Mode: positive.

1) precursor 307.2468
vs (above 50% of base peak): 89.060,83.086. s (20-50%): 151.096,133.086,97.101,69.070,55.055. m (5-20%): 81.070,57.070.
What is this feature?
Ion C16H35O5+, likely [M+H]+ of C16H34O5; structure open. Estimated probability 0.92. Eluted at 250 s.
Fragment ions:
  55.055 C4H7+
  57.070 C4H9+
  69.070 C5H9+
  81.070 C6H9+
  83.086 C6H11+
  89.060 C4H9O2+
  97.101 C7H13+
  133.086 C6H13O3+
  151.096 C6H15O4+
Chance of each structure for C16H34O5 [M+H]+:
  10-[2-[2-(2-hydroxyethoxy)ethoxy]ethoxy]decan-1-ol, OCCCCCCCCCCOCCOCCOCCO (in silico) 0.13
  other 0.87

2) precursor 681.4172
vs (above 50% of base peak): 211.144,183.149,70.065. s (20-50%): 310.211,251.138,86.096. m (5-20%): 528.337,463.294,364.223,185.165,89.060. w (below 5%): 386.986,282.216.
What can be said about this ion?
Ion C33H57N6O9+, likely [M+H]+ of C33H56N6O9; structure open. Likely class: Carboxylic acids and derivatives. Estimated probability 0.93. Eluted at 250 s.
Fragment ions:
  70.065 C4H8N+
  86.096 C5H12N+
  183.149 C10H19N2O+
  185.165 C10H21N2O+
  211.144 C11H19N2O2+
  364.223 C19H30N3O4+
  463.294 C26H41NO6+•
  528.337 C25H46N5O7+

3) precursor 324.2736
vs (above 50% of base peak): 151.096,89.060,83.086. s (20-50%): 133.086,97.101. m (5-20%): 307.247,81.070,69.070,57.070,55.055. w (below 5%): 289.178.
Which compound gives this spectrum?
Ion C16H38NO5+, likely [M+NH4]+ of C16H34O5; structure open. Estimated probability 0.98. Eluted at 251 s.
Fragment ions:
  55.055 C4H7+
  57.070 C4H9+
  69.070 C5H9+
  81.070 C6H9+
  83.086 C6H11+
  89.060 C4H9O2+
  97.101 C7H13+
  133.086 C6H13O3+
  151.096 C6H15O4+
  307.247 C16H35O5+
Chance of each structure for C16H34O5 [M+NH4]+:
  10-[2-[2-(2-hydroxyethoxy)ethoxy]ethoxy]decan-1-ol, OCCCCCCCCCCOCCOCCOCCO (in silico) 0.15
  1-[2-[2-(2-hydroxyethoxy)ethoxy]ethoxy]decan-2-ol, CCCCCCCCC(O)COCCOCCOCCO 0.05
  other 0.80

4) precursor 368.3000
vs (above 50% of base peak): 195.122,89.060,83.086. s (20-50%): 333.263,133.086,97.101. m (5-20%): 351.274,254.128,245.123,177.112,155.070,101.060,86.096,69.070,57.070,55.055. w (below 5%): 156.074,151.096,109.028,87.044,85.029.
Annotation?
Ion C18H42NO6+, likely [M+NH4]+ of C18H38O6; structure open. Estimated probability 0.98. Eluted at 254 s.
Fragment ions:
  55.055 C4H7+
  57.070 C4H9+
  69.070 C5H9+
  83.086 C6H11+
  85.029 C4H5O2+
  87.044 C4H7O2+
  89.060 C4H9O2+
  97.101 C7H13+
  101.060 C5H9O2+
  109.028 C6H5O2+
  133.086 C6H13O3+
  151.096 C6H15O4+
  155.070 C8H11O3+
  177.112 C8H17O4+
  195.122 C8H19O5+
  333.263 C18H37O5+
  351.274 C18H39O6+
Chance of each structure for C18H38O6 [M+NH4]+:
  OCCCCCCCCCCOCCOCCOCCOCCO (in silico) 0.08
  1-[2-[2-[2-(2-hydroxyethoxy)ethoxy]ethoxy]ethoxy]decan-2-ol, CCCCCCCCC(O)COCCOCCOCCOCCO 0.03
  other 0.89

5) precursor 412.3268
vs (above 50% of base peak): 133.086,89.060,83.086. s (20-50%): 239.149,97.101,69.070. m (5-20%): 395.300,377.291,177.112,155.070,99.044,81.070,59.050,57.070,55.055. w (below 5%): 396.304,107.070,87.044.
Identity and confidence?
Ion C20H46NO7+, likely [M+NH4]+ of C20H42O7; structure open. Likely class: Organooxygen compounds. Estimated probability 0.98. Eluted at 258 s.
Fragment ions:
  55.055 C4H7+
  57.070 C4H9+
  59.050 C3H7O+
  69.070 C5H9+
  81.070 C6H9+
  83.086 C6H11+
  87.044 C4H7O2+
  89.060 C4H9O2+
  97.101 C7H13+
  99.044 C5H7O2+
  107.070 C4H11O3+
  133.086 C6H13O3+
  155.070 C8H11O3+
  177.112 C8H17O4+
  239.149 C10H23O6+
  377.291 C20H41O6+
  395.300 C20H43O7+
Chance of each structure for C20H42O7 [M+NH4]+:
  OCCCCCCCCCCOCCOCCOCCOCCOCCO (in silico) 0.09
  CCCCCCCCC(O)COCCOCCOCCOCCOCCO 0.07
  other 0.84

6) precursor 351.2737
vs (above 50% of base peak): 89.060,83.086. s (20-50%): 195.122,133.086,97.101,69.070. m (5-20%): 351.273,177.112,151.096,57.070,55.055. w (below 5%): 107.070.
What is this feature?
Ion C18H39O6+, likely [M+H]+ of C18H38O6; structure open. Likely class: Organooxygen compounds. Estimated probability 0.99. Eluted at 260 s.
Fragment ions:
  55.055 C4H7+
  57.070 C4H9+
  69.070 C5H9+
  83.086 C6H11+
  89.060 C4H9O2+
  97.101 C7H13+
  107.070 C4H11O3+
  133.086 C6H13O3+
  151.096 C6H15O4+
  177.112 C8H17O4+
  195.122 C8H19O5+
  351.273 C18H39O6+ (precursor)
Chance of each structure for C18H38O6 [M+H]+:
  OCCCCCCCCCCOCCOCCOCCOCCO (in silico) 0.16
  1-[2-[2-[2-(2-hydroxyethoxy)ethoxy]ethoxy]ethoxy]decan-2-ol, CCCCCCCCC(O)COCCOCCOCCOCCO 0.03
  other 0.81

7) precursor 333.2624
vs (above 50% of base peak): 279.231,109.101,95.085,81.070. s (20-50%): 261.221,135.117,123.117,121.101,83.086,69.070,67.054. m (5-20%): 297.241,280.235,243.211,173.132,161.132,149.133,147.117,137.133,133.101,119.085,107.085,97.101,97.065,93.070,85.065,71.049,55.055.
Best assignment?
Level 3: related to the [M+H]+ ion of 13,14-dihydro Prostaglandin F1-alpha, CCCCCC(O)CCC1C(O)CC(O)C1CCCCCCC(=O)O, with -C2H2 (-26.0157 Da). That gives C18H36O5 ([M+H]+). Likely change: C2H2 fewer. The formula is firmer than the structure. Eluted at 263 s.
Fragment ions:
  55.055 C4H7+
  67.054 C5H7+
  69.070 C5H9+
  81.070 C6H9+
  83.086 C6H11+
  93.070 C7H9+
  95.085 C7H11+
  97.101 C7H13+
  107.085 C8H11+
  109.101 C8H13+
  119.085 C9H11+
  121.101 C9H13+
  123.117 C9H15+
  133.101 C10H13+
  135.117 C10H15+
  137.133 C10H17+
  147.117 C11H15+
  149.133 C11H17+
  161.132 C12H17+
  173.132 C13H17+
  243.211 C18H27+
  261.221 C18H29O+
  279.231 C18H31O2+
  297.241 C18H33O3+

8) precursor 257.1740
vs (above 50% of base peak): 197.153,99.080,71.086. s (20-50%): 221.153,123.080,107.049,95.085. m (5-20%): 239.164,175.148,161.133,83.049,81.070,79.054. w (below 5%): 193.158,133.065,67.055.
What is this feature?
Composition C14H25O4+; not identified further. Estimated probability 0.99. Eluted at 268 s.
Fragment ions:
  67.055 C5H7+
  71.086 C5H11+
  79.054 C6H7+
  81.070 C6H9+
  83.049 C5H7O+
  95.085 C7H11+
  99.080 C6H11O+
  107.049 C7H7O+
  123.080 C8H11O+
  133.065 C9H9O+
  161.133 C12H17+
  175.148 C13H19+
  193.158 C13H21O+
  197.153 C12H21O2+
  221.153 C14H21O2+
  239.164 C14H23O3+

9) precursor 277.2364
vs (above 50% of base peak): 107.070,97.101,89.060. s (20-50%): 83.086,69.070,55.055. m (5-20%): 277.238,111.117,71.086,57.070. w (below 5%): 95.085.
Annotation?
Ion C15H33O4+, likely [M+H]+ of C15H32O4; structure open. Estimated probability 0.96. Eluted at 278 s.
Fragment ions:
  55.055 C4H7+
  57.070 C4H9+
  69.070 C5H9+
  71.086 C5H11+
  83.086 C6H11+
  95.085 C7H11+
  97.101 C7H13+
  107.070 C4H11O3+
  111.117 C8H15+
  277.238 C15H33O4+ (precursor)
Chance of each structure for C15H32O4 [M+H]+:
  OCCCCCCCCCCCOCCOCCO (in silico) 0.07
  1-[2-(2-hydroxyethoxy)ethoxy]undecan-2-ol, CCCCCCCCCC(O)COCCOCCO 0.06
  other 0.87

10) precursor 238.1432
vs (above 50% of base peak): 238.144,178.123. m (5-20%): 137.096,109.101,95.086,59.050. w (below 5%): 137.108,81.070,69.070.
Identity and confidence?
Tentative composition C13H20NO3+. Estimated probability 0.58. Eluted at 278 s.
Fragment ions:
  59.050 C3H7O+
  69.070 C5H9+
  81.070 C6H9+
  95.086 C7H11+
  109.101 C8H13+
  137.096 C9H13O+
  178.123 C11H16NO+
  238.144 C13H20NO3+ (precursor)

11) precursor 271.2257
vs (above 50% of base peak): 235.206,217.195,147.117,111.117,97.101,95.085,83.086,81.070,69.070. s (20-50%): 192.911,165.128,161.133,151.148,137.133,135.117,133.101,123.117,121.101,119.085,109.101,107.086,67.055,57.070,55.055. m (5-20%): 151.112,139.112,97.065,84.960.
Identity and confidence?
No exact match. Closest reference: 12-Hydroxy lauric acid, O=C(O)CCCCCCCCCCCO ([M+H]+ 217.1798), shifted by +54.0470 (+C4H6). Ion C16H31O3+, neutral C16H30O3. Treat the relationship as a lead only. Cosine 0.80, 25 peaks. Eluted at 278 s.
Fragment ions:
  55.055 C4H7+
  57.070 C4H9+
  67.055 C5H7+
  69.070 C5H9+
  81.070 C6H9+
  83.086 C6H11+
  95.085 C7H11+
  97.065 C6H9O+
  97.101 C7H13+
  107.086 C8H11+
  109.101 C8H13+
  111.117 C8H15+
  121.101 C9H13+
  123.117 C9H15+
  133.101 C10H13+
  135.117 C10H15+
  137.133 C10H17+
  139.112 C9H15O+
  147.117 C11H15+
  151.148 C11H19+
  217.195 C16H25+
  235.206 C16H27O+

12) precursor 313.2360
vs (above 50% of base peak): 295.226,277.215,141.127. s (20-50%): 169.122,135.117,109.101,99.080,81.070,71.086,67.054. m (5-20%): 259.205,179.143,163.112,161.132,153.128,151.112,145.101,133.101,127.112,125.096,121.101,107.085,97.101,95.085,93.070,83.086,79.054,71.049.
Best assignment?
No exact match. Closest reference: FA 18:2;O ([M+H]+ 297.2424), shifted by +15.9949 (+O). Ion C18H33O4+, neutral C18H32O4. The formula is firmer than the structure. Eluted at 288 s.
Fragment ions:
  67.054 C5H7+
  71.049 C4H7O+
  71.086 C5H11+
  79.054 C6H7+
  81.070 C6H9+
  83.086 C6H11+
  93.070 C7H9+
  95.085 C7H11+
  97.101 C7H13+
  99.080 C6H11O+
  107.085 C8H11+
  109.101 C8H13+
  121.101 C9H13+
  125.096 C8H13O+
  127.112 C8H15O+
  133.101 C10H13+
  135.117 C10H15+
  145.101 C11H13+
  151.112 C10H15O+
  153.128 C10H17O+
  161.132 C12H17+
  163.112 C11H15O+
  169.122 C10H17O2+
  179.143 C12H19O+
  259.205 C18H27O+
  277.215 C18H29O2+
  295.226 C18H31O3+

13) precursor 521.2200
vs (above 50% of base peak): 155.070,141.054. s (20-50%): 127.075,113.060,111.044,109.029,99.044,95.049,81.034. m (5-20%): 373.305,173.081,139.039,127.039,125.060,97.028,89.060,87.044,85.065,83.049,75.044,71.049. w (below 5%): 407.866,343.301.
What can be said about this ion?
Composition C23H37O13+; not identified further. Estimated probability 0.93. Eluted at 311 s.
Fragment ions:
  71.049 C4H7O+
  75.044 C3H7O2+
  81.034 C5H5O+
  83.049 C5H7O+
  85.065 C5H9O+
  87.044 C4H7O2+
  89.060 C4H9O2+
  95.049 C6H7O+
  97.028 C5H5O2+
  99.044 C5H7O2+
  109.029 C6H5O2+
  111.044 C6H7O2+
  113.060 C6H9O2+
  125.060 C7H9O2+
  127.039 C6H7O3+
  127.075 C7H11O2+
  139.039 C7H7O3+
  141.054 C7H9O3+
  155.070 C8H11O3+
  173.081 C8H13O4+

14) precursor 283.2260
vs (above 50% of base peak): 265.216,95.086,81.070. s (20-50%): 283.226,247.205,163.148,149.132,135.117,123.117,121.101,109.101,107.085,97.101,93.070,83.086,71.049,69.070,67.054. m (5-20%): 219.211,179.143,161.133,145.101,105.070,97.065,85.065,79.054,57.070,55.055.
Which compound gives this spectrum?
Composition C17H31O3+; not identified further. Estimated probability 0.99. Eluted at 312 s.
Fragment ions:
  55.055 C4H7+
  57.070 C4H9+
  67.054 C5H7+
  69.070 C5H9+
  71.049 C4H7O+
  79.054 C6H7+
  81.070 C6H9+
  83.086 C6H11+
  85.065 C5H9O+
  93.070 C7H9+
  95.086 C7H11+
  97.065 C6H9O+
  97.101 C7H13+
  105.070 C8H9+
  107.085 C8H11+
  109.101 C8H13+
  121.101 C9H13+
  123.117 C9H15+
  135.117 C10H15+
  145.101 C11H13+
  149.132 C11H17+
  163.148 C12H19+
  179.143 C12H19O+
  219.211 C16H27+
  247.205 C17H27O+
  265.216 C17H29O2+
  283.226 C17H31O3+ (precursor)

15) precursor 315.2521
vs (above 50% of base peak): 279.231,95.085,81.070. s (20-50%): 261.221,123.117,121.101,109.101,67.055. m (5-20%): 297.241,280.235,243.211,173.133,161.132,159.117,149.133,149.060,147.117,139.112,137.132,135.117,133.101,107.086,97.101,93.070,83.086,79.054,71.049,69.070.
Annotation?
Ion C18H35O4+, likely [M+H]+ of C18H34O4; structure open. Estimated probability 0.81. Eluted at 318 s.
Fragment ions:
  67.055 C5H7+
  69.070 C5H9+
  71.049 C4H7O+
  79.054 C6H7+
  81.070 C6H9+
  83.086 C6H11+
  93.070 C7H9+
  95.085 C7H11+
  97.101 C7H13+
  107.086 C8H11+
  109.101 C8H13+
  121.101 C9H13+
  123.117 C9H15+
  133.101 C10H13+
  135.117 C10H15+
  137.132 C10H17+
  139.112 C9H15O+
  147.117 C11H15+
  149.133 C11H17+
  159.117 C12H15+
  161.132 C12H17+
  173.133 C13H17+
  243.211 C18H27+
  261.221 C18H29O+
  279.231 C18H31O2+
  297.241 C18H33O3+
Chance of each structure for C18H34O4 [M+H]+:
  18-hydroxy-(9,10)-epoxy-octadecanoate, O=C(O)CCCCCCCC1OC1CCCCCCCCO 0.10
  other 0.90

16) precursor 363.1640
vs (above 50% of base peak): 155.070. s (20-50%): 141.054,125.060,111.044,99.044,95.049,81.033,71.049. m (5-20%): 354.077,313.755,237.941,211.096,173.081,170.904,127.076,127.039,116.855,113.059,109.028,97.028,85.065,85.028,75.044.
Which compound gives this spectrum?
Composition C16H27O9+; not identified further. Estimated probability 0.98. Eluted at 331 s.
Fragment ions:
  71.049 C4H7O+
  75.044 C3H7O2+
  81.033 C5H5O+
  85.028 C4H5O2+
  85.065 C5H9O+
  95.049 C6H7O+
  97.028 C5H5O2+
  99.044 C5H7O2+
  109.028 C6H5O2+
  111.044 C6H7O2+
  113.059 C6H9O2+
  125.060 C7H9O2+
  127.039 C6H7O3+
  127.076 C7H11O2+
  141.054 C7H9O3+
  155.070 C8H11O3+
  173.081 C8H13O4+
  211.096 C11H15O4+

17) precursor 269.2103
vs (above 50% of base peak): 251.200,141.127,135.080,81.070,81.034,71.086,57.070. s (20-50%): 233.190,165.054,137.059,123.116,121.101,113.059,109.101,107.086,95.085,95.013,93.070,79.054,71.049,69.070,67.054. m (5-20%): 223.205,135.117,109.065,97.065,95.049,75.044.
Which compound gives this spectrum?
Composition C16H29O3+; not identified further. Estimated probability 0.96. Eluted at 334 s.
Fragment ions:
  57.070 C4H9+
  67.054 C5H7+
  69.070 C5H9+
  71.049 C4H7O+
  71.086 C5H11+
  75.044 C3H7O2+
  79.054 C6H7+
  81.034 C5H5O+
  81.070 C6H9+
  93.070 C7H9+
  95.013 C5H3O2+
  95.049 C6H7O+
  95.085 C7H11+
  97.065 C6H9O+
  107.086 C8H11+
  109.065 C7H9O+
  109.101 C8H13+
  113.059 C6H9O2+
  121.101 C9H13+
  123.116 C9H15+
  135.080 C9H11O+
  135.117 C10H15+
  137.059 C8H9O2+
  141.127 C9H17O+
  223.205 C15H27O+
  233.190 C16H25O+
  251.200 C16H27O2+

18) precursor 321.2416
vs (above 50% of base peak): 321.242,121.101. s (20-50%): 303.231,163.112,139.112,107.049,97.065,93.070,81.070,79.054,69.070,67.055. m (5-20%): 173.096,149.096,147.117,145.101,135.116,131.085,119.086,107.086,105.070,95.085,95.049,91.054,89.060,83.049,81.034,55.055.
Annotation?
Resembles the [M+H]+ spectrum of FA 18:4 (m/z 277.2162); the precursor differs by +C2H4O. So [M+H]+ of C20H32O3. The scaffold is a hypothesis. Eluted at 347 s.
Fragment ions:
  55.055 C4H7+
  67.055 C5H7+
  69.070 C5H9+
  79.054 C6H7+
  81.034 C5H5O+
  81.070 C6H9+
  83.049 C5H7O+
  91.054 C7H7+
  93.070 C7H9+
  95.049 C6H7O+
  95.085 C7H11+
  97.065 C6H9O+
  105.070 C8H9+
  107.086 C8H11+
  119.086 C9H11+
  121.101 C9H13+
  131.085 C10H11+
  135.116 C10H15+
  139.112 C9H15O+
  145.101 C11H13+
  147.117 C11H15+
  149.096 C10H13O+
  163.112 C11H15O+
  303.231 C20H31O2+
  321.242 C20H33O3+ (precursor)

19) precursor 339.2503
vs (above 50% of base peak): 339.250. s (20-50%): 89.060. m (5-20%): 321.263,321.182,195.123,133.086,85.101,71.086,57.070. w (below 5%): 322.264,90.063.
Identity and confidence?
Ion C18H36NaO4+, likely [M+Na]+ of C18H36O4; structure open. Estimated probability 0.97. Eluted at 347 s.
Fragment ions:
  57.070 C4H9+
  71.086 C5H11+
  85.101 C6H13+
  339.250 C18H36NaO4+ (precursor)

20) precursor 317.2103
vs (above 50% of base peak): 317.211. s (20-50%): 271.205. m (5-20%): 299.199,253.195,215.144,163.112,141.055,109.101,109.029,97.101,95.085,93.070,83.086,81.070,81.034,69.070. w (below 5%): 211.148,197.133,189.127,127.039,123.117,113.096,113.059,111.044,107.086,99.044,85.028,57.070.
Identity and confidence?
Composition C20H29O3+; not identified further. Estimated probability 1.00. Eluted at 349 s.
Fragment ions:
  57.070 C4H9+
  69.070 C5H9+
  81.034 C5H5O+
  81.070 C6H9+
  83.086 C6H11+
  85.028 C4H5O2+
  93.070 C7H9+
  95.085 C7H11+
  97.101 C7H13+
  99.044 C5H7O2+
  107.086 C8H11+
  109.029 C6H5O2+
  109.101 C8H13+
  111.044 C6H7O2+
  113.059 C6H9O2+
  113.096 C7H13O+
  123.117 C9H15+
  127.039 C6H7O3+
  141.055 C7H9O3+
  163.112 C11H15O+
  189.127 C13H17O+
  197.133 C15H17+
  211.148 C16H19+
  215.144 C15H19O+
  253.195 C19H25+
  271.205 C19H27O+
  299.199 C20H27O2+
  317.211 C20H29O3+ (precursor)

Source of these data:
Source: Homo sapiens
Acquired on: Q Exactive
Extract: 80% methanol
Material: saliva
Time: 10:00 h
Title: SEED - Saliva Dataset
